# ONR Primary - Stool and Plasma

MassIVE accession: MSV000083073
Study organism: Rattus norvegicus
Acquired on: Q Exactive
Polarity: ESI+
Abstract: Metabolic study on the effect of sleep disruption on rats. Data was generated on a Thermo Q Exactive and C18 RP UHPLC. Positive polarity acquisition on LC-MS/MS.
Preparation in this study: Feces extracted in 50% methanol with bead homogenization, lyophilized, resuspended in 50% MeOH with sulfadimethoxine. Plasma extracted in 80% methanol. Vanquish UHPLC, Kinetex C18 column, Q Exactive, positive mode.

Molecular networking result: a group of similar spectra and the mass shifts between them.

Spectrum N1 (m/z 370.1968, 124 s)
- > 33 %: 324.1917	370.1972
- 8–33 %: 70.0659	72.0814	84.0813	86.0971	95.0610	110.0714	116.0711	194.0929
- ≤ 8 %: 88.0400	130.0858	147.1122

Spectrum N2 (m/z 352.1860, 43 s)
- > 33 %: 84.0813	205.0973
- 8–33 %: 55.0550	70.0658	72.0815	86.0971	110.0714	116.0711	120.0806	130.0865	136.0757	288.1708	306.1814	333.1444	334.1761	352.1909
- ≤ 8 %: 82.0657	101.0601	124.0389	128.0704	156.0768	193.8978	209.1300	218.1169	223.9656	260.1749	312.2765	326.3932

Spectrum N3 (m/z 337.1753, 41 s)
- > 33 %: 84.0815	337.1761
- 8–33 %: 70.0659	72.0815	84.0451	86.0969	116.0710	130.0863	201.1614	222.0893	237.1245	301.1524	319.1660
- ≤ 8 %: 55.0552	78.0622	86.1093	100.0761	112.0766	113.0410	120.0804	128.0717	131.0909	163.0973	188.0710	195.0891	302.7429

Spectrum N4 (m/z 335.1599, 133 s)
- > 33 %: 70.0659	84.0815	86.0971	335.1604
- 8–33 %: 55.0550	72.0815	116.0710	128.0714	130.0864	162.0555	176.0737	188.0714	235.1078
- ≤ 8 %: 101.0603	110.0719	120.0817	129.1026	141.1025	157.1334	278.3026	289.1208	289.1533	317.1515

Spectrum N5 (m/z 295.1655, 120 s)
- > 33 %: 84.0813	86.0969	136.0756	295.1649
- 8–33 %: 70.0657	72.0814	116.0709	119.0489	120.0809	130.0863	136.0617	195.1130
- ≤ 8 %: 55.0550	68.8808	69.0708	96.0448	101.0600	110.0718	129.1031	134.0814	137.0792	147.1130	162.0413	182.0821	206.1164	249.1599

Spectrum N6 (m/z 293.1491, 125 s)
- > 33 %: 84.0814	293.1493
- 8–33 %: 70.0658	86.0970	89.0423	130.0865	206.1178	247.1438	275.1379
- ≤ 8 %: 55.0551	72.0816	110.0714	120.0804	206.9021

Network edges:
N4 - N5: 39.9944 (+C2O)
N2 - N4: 17.0261 (+H3N)
N3 - N4: 2.0154 (+H2)
N4 - N6: 42.0108 (+C2H2O)
N1 - N6: 77.0477 (+C2H7NO2)

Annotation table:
N5: H-Tyr-Leu-OH, CC(C)CC(NC(=O)C(N)Cc1ccc(O)cc1)C(=O)O or a close isomer (C15H22N2O4, [M+H]+).
N4: Likely formula C17H22N2O5 ([M+H]+, ion C17H23N2O5+).
N2: Ion formula C17H26N3O5+; adduct and structure open.
N3: Best ion formula, uncertain: C17H25N2O5+.
N6: Ion formula C15H21N2O4+; adduct and structure open.
N1: Fragments: 324.1917 C16H26N3O4+, 110.0714 C5H8N3+, 84.0813 C5H10N+. Likely formula C17H27N3O6 ([M+H]+, ion C17H28N3O6+). Likely class: Carboxylic acids and derivatives.
